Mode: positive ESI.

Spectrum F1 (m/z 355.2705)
(70.065,771) <C4H8N+>
(72.081,106) <C4H10N+>
(81.070,125) <C6H9+>
(95.085,141) <C7H11+>
(112.087,245) <C5H10N3+>
(114.102,93) <C5H12N3+>
(115.087,290) <C5H11N2O+>
(116.071,358) <C5H10NO2+>
(116.986,55)
(121.102,55)
(130.097,125) <C5H12N3O+>
(140.082,61) <C6H10N3O+>
(158.093,999) <C6H12N3O2+>
(162.828,57)
(175.119,607) <C6H15N4O2+>
(296.223,102) <C17H30NO3+ (loss of CH5N3)>
(338.247,74)
(355.272,463) <C18H35N4O3+ precursor>
Ion C18H35N4O3+, likely [M+H]+ of C18H34N4O3; structure open. Likely class: Carboxylic acids and derivatives. Retention 446 s.

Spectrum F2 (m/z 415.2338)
(67.054,113) <C5H7+>
(69.033,85) <C4H5O+>
(69.070,77) <C5H9+>
(79.054,119) <C6H7+>
(81.070,88) <C6H9+>
(83.085,233) <C6H11+>
(93.070,46) <C7H9+>
(97.101,952) <C7H13+>
(107.085,241) <C8H11+>
(109.076,68)
(125.096,999) <C8H13O+>
(135.080,93) <C9H11O+>
(143.107,59) <C8H15O2+>
(153.091,112) <C9H13O2+>
(171.102,492) <C9H15O3+>
(189.113,586) <C9H17O4+>
(227.128,335) <C12H19O4+>
(415.236,88) <C21H35O8+ precursor>
Composition C21H35O8+; not identified further. Retention 449 s.

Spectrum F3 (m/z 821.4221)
(155.081,279) <C7H11N2O2+>
(167.081,152) <C8H11N2O2+>
(183.149,372) <C10H19N2O+>
(185.092,281) <C8H13N2O3+>
(195.076,158) <C9H11N2O3+>
(213.087,125) <C9H13N2O4+>
(240.171,100) <C12H22N3O2+>
(252.134,163) <C12H18N3O3+>
(310.140,139)
(327.165,87)
(337.223,478)
(365.218,238)
(429.214,473)
(457.208,317)
(577.297,210)
(611.282,103)
(793.422,510) <C40H57N8O9+ (loss of CO)>
(821.417,999) <C41H57N8O10+ precursor>
Ion C41H57N8O10+, likely [M+H]+ of C41H56N8O10; structure open. Retention 397 s.

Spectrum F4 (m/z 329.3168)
(69.070,27)
(84.081,187) <C5H10N+>
(86.096,999) <C5H12N+>
(148.076,67)
(252.269,160) <C17H34N+ (loss of C2H7NO2)>
(269.296,51) <C17H37N2+ (loss of C2H4O2)>
(312.291,22)
(329.317,47) <C19H41N2O2+ precursor>
Ion C19H41N2O2+, likely [M+H]+ of C19H40N2O2; structure open. Retention 413 s.

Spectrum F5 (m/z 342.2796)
(70.890,41)
(81.070,94) <C6H9+>
(83.035,39)
(91.054,484) <C7H7+>
(123.116,137) <C9H15+>
(130.907,42)
(191.020,45)
(207.175,999) <C14H23O+>
(250.217,227) <C16H28NO+ (loss of C7H8)>
(308.706,46)
(342.281,285) <C23H36NO+ precursor>
Composition C23H36NO+; not identified further. Retention 453 s.

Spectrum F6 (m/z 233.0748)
(73.955,44)
(80.049,370) <C5H6N+>
(95.060,384) <C5H7N2+>
(96.068,156)
(107.060,466) <C6H7N2+>
(108.068,374) <C6H8N2+•>
(109.076,74) <C6H9N2+>
(121.065,52) <C8H9O+>
(125.006,179) <C6H5OS+>
(125.071,197) <C6H9N2O+>
(139.032,999) <C6H7N2S+ (loss of C6H6O)>
(140.040,335) <C6H8N2S+•>
(178.903,42)
(205.061,103)
(233.075,934) <C12H13N2OS+ precursor>
Ion C12H13N2OS+, likely [M+H]+ of C12H12N2OS; structure open. Retention 440 s.
Candidates for C12H12N2OS [M+H]+, with the chance of each: 0.14 4-(4,6-dimethylpyrimidin-2-yl)sulfanylphenol, Cc1cc(C)nc(Sc2ccc(O)cc2)n1 | 0.06 2-[(5-methylpyrazin-2-yl)methylsulfanyl]phenol, Cc1cnc(CSc2ccccc2O)cn1 | 0.03 2-(3,6-dimethylpyrazin-2-yl)sulfanylphenol, Cc1cnc(C)c(Sc2ccccc2O)n1 | 0.77 something else

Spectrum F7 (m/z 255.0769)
(55.054,40)
(57.070,42)
(67.054,56)
(69.070,40)
(79.054,33)
(81.070,76)
(83.086,23)
(93.070,47)
(95.085,77)
(107.085,43)
(109.101,29)
(154.065,43) <C11H8N+>
(180.800,23)
(181.076,470) <C12H9N2+ (loss of C2H2O3)>
(182.060,25)
(209.071,67) <C13H9N2O+ (loss of CH2O2)>
(227.082,999) <C13H11N2O2+ (loss of CO)>
(255.077,270) <C14H11N2O3+ precursor>
Composition C14H11N2O3+; not identified further. Retention 420 s.

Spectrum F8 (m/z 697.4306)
(98.060,56) <C5H8NO+>
(98.096,59) <C6H12N+>
(120.080,121) <C8H10N+>
(126.054,50) <C6H8NO2+>
(167.118,23)
(197.164,108) <C11H21N2O+>
(217.133,139) <C13H17N2O+>
(225.159,73) <C12H21N2O2+>
(245.128,123) <C14H17N2O2+>
(263.139,31)
(279.170,96) <C15H23N2O3+>
(342.181,46) <C19H24N3O3+>
(360.191,99) <C19H26N3O4+>
(376.223,199) <C20H30N3O4+>
(473.275,999) <C25H37N4O5+>
Ion C37H57N6O7+, likely [M+H]+ of C37H56N6O7; structure open. Likely class: Polypeptides. Retention 394 s.

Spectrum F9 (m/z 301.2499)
(57.070,51) <C4H9+>
(71.086,36) <C5H11+>
(81.070,35) <C6H9+>
(84.081,999) <C5H10N+>
(95.086,39) <C7H11+>
(129.103,485) <C6H13N2O+>
(130.087,373) <C6H12NO2+>
(147.114,137)
(301.252,34)
Lys-C10:0, C16H32N2O3, [M+H]+, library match (level 2). SMILES CCCCCCCCCC(=O)NC(CCCCN)C(=O)O The spectrum does not separate it from C10:0 N-Acyl Lysine (CCCCCCCCCC(=O)NCCCCC(N)C(=O)O). Retention 397 s.

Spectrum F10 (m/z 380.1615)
(65.906,33)
(70.065,195) <C4H8N+>
(84.081,52) <C5H10N+>
(130.065,170) <C9H8N+>
(227.118,966) <C14H15N2O+>
(255.114,999) <C15H15N2O2+>
(267.941,33)
(283.110,149) <C19H13N3+•>
(311.270,36)
(340.123,33)
Ion C21H22N3O4+, likely [M+H]+ of C21H21N3O4; structure open. Retention 393 s.

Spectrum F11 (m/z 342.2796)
(70.065,30)
(75.899,36)
(91.054,999) <C7H7+>
(250.217,461) <C16H28NO+ (loss of C7H8)>
(268.233,30)
(275.071,31)
(306.984,30)
(342.280,420) <C23H36NO+ precursor>
Composition C23H36NO+; not identified further. Retention 421 s.

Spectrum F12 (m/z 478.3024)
(70.065,999) <C4H8N+>
(116.071,125) <C5H10NO2+>
(125.107,53) <C7H13N2+>
(167.154,47) <C10H19N2+>
(222.161,617) <C12H20N3O+>
(223.143,46) <C12H19N2O2+>
(250.156,346) <C13H20N3O2+>
(363.240,59)
Ion C24H40N5O5+, likely [M+H]+ of C24H39N5O5; structure open. Retention 398 s.

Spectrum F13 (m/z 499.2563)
(70.065,87) <C4H8N+>
(215.118,146) <C13H15N2O+>
(243.113,999) <C14H15N2O2+>
(271.108,591) <C15H15N2O3+>
(368.160,63) <C20H22N3O4+>
Ion C26H35N4O6+, likely [M+H]+ of C26H34N4O6; structure open. Retention 439 s.

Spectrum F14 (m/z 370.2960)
(72.045,42) <C3H6NO+>
(72.081,999) <C4H10N+>
(81.070,93) <C6H9+>
(89.060,50)
(91.055,46) <C7H7+>
(98.096,45) <C6H12N+>
(98.103,46)
(121.065,51) <C8H9O+>
(123.117,219) <C9H15+>
(169.899,52)
(200.838,44)
(210.222,47) <C14H28N+>
(280.817,47)
(370.296,110) <C21H40NO4+ precursor>
Composition C21H40NO4+; not identified further. Likely class: Fatty Acyls. Retention 428 s.

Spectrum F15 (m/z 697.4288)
(98.060,59) <C5H8NO+>
(98.096,57) <C6H12N+>
(120.081,115) <C8H10N+>
(126.055,48) <C6H8NO2+>
(195.113,28)
(197.165,115) <C11H21N2O+>
(217.134,139) <C13H17N2O+>
(225.160,67) <C12H21N2O2+>
(245.129,105) <C14H17N2O2+>
(263.139,25)
(279.171,92) <C15H23N2O3+>
(342.181,43) <C19H24N3O3+>
(360.192,72) <C19H26N3O4+>
(376.224,162) <C20H30N3O4+>
(473.275,999) <C25H37N4O5+>
Ion C37H57N6O7+, likely [M+H]+ of C37H56N6O7; structure open. Likely class: Polypeptides. Retention 428 s.

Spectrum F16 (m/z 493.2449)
(70.065,52) <C4H8N+>
(227.118,206) <C14H15N2O+>
(255.112,999) <C15H15N2O2+>
(283.108,403) <C16H15N2O3+>
(380.160,83) <C21H22N3O4+>
Composition C27H33N4O5+; not identified further. Another ion of the same compound would help confirm this. Retention 392 s.

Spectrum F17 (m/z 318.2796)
(58.065,438) <C3H8N+>
(91.054,999) <C7H7+>
(226.217,261) <C14H28NO+ (loss of C7H8)>
(318.279,279) <C21H36NO+ precursor>
Ion C21H36NO+, likely [M]+ of C21H36NO; structure open. Likely class: Benzene and substituted derivatives. Retention 433 s.
Candidates for C21H36NO [M]+, with the chance of each: 0.23 CC(=O)CCCCCCCCCC[N+](C)(C)Cc1ccccc1 (in silico) | 0.77 something else

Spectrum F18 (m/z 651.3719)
(130.050,47) <C5H8NO3+>
(147.076,157) <C5H11N2O3+>
(227.103,58) <C10H15N2O4+>
(244.129,999) <C10H18N3O4+>
(309.181,140)
(408.249,21)
Composition C31H51N6O9+; not identified further. Retention 411 s.

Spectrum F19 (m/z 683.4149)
(84.080,58) <C5H10N+>
(86.096,53) <C5H12N+>
(98.060,72) <C5H8NO+>
(120.080,98) <C8H10N+>
(126.055,44) <C6H8NO2+>
(155.154,62) <C9H19N2+>
(183.149,126) <C10H19N2O+>
(211.144,100) <C11H19N2O2+>
(217.133,111) <C13H17N2O+>
(245.128,95) <C14H17N2O2+>
(263.138,61) <C14H19N2O3+>
(279.171,64) <C15H23N2O3+>
(308.197,30)
(342.181,62) <C19H24N3O3+>
(360.192,127) <C19H26N3O4+>
(376.223,165) <C20H30N3O4+>
(473.275,999) <C25H37N4O5+>
(473.352,46) <C32H45N2O+>
Ion C36H55N6O7+, likely [M+H]+ of C36H54N6O7; structure open. Likely class: Polypeptides. Retention 394 s.

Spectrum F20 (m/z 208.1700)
(55.054,817) <C4H7+>
(57.070,450) <C4H9+>
(67.054,605) <C5H7+>
(69.070,374) <C5H9+>
(79.054,988) <C6H7+>
(81.070,999) <C6H9+>
(82.065,418) <C5H8N+>
(84.081,243) <C5H10N+>
(84.960,272)
(91.054,214) <C7H7+>
(93.070,696) <C7H9+>
(95.085,524) <C7H11+>
(96.081,533) <C6H10N+>
(107.085,390) <C8H11+>
(110.096,368) <C7H12N+ (loss of C6H10O)>
(124.112,353) <C8H14N+ (loss of C5H8O)>
(138.128,161) <C9H16N+ (loss of C4H6O)>
(180.175,245) <C12H22N+ (loss of CO)>
Composition C13H22NO+; not identified further. Another ion of the same compound would help confirm this. Retention 417 s.

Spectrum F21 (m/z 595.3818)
(86.096,81) <C5H12N+>
(183.150,127) <C10H19N2O+>
(211.144,76) <C11H19N2O2+>
(229.155,999) <C11H21N2O3+>
(230.116,52)
(254.150,190) <C12H20N3O3+>
(317.160,45)
(342.240,39)
(439.293,105)
Ion C29H51N6O7+, likely [M+H]+ of C29H50N6O7; structure open. Retention 408 s.

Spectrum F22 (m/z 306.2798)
(58.065,395) <C3H8N+>
(58.961,29)
(70.065,26)
(91.054,999) <C7H7+>
(214.217,268) <C13H28NO+ (loss of C7H8)>
(235.059,58)
(306.281,267) <C20H36NO+ precursor>
Ion C20H36NO+, likely [M]+ of C20H36NO; structure open. Likely class: Benzene and substituted derivatives. Retention 390 s.
Candidates for C20H36NO [M]+, with the chance of each: 0.07 CCCCCCCCCCCC[N+](C)(O)Cc1ccccc1 (in silico) | 0.06 C[N+](C)(CCCCCCCCCCCO)Cc1ccccc1 (in silico) | 0.87 something else

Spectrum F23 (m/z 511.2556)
(70.065,80) <C4H8N+>
(130.066,40)
(227.118,482) <C14H15N2O+>
(229.155,136) <C11H21N2O3+>
(255.113,999) <C15H15N2O2+>
(283.108,241) <C16H15N2O3+>
(380.161,40) <C21H22N3O4+>
Ion C27H35N4O6+, likely [M+H]+ of C27H34N4O6; structure open. Retention 392 s.

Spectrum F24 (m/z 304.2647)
(58.065,370) <C3H8N+>
(84.081,27)
(91.054,999) <C7H7+>
(180.887,27)
(208.883,43)
(212.201,318) <C13H26NO+ (loss of C7H8)>
(226.895,58)
(304.265,282) <C20H34NO+ precursor>
Ion C20H34NO+, likely [M]+ of C20H34NO; structure open. Retention 396 s.
Candidates for C20H34NO [M]+, with the chance of each: 0.22 CC(=O)CCCCCCCCC[N+](C)(C)Cc1ccccc1 (in silico) | 0.78 something else

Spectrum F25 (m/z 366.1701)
(73.888,58)
(81.069,55) <C6H9+>
(121.065,999) <C8H9O+>
(156.081,147) <C11H10N+>
(157.901,52)
(168.081,144) <C12H10N+>
(186.092,64) <C12H12NO+>
(249.137,58)
(264.140,56)
(276.139,187) <C19H18NO+ (loss of C3H6O3)>
(288.139,83) <C20H18NO+ (loss of C2H6O3)>
(306.149,66) <C20H20NO2+ (loss of C2H4O2)>
Composition C22H24NO4+; not identified further. Retention 425 s.

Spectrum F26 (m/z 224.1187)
(66.034,36) <C4H4N+>
(80.049,362) <C5H6N+>
(93.070,48) <C7H9+>
(98.060,28)
(107.060,326) <C6H7N2+>
(114.948,77)
(125.071,105)
(137.965,32)
(142.064,32) <C10H8N+ (loss of C4H6N2)>
(152.070,34)
(154.064,38) <C11H8N+ (loss of C3H6N2)>
(155.975,64)
(224.118,999) <C14H14N3+ precursor>
Composition C14H14N3+; not identified further. Retention 415 s.

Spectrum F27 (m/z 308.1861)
(73.047,92)
(119.049,174) <C8H7O+>
(123.044,147) <C7H7O2+>
(129.073,162)
(136.076,999) <C8H10NO+ tyrosine immonium>
(143.089,46)
(147.044,78) <C9H7O2+>
(165.055,451) <C9H9O3+ from *C(Cc1ccc(O)cc1)C(=O)O>
(182.081,248) <C9H12NO3+ from *NC(Cc1ccc(O)cc1)C(=O)O>
Putatively Tyr-C8:0 (C17H25NO4, [M+H]+): CCCCCCCC(=O)NC(Cc1ccc(O)cc1)C(=O)O. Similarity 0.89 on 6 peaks. Retention 452 s.

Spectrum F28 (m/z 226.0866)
(57.070,32)
(57.969,25)
(66.893,29)
(81.070,28)
(85.876,27)
(91.054,33)
(94.132,30)
(97.952,30)
(103.050,27)
(127.926,27)
(134.097,45)
(170.097,101) <C12H12N+ (loss of C2O2)>
(180.082,39)
(183.068,141) <C12H9NO+•>
(198.092,999) <C13H12NO+ (loss of CO)>
(226.087,583) <C14H12NO2+ precursor>
Ion C14H12NO2+, likely [M+H]+ of C14H11NO2; structure open. Likely class: Indoles and derivatives. Retention 404 s.

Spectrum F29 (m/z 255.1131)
(55.054,123) <C4H7+>
(57.070,112) <C4H9+>
(67.054,143) <C5H7+>
(70.065,772) <C4H8N+>
(79.054,70) <C6H7+>
(81.070,184) <C6H9+>
(93.070,97) <C7H9+>
(95.085,131) <C7H11+>
(105.070,47) <C8H9+>
(107.085,78) <C8H11+>
(109.065,62) <C7H9O+>
(109.101,67)
(130.065,999) <C9H8N+>
(130.160,66)
(139.821,45)
(158.061,73) <C10H8NO+ (loss of C5H7NO)>
(227.118,98) <C14H15N2O+ (loss of CO)>
Composition C15H15N2O2+; not identified further. Likely class: Carboxylic acids and derivatives. Retention 393 s.

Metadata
Source: Escherichia coli
Instrument: Orbitrap ID-X
Sample metadata: medium: LB; method: Orbitrap ID-X LC-MS/MS; extract: methanol pellet extraction
Title: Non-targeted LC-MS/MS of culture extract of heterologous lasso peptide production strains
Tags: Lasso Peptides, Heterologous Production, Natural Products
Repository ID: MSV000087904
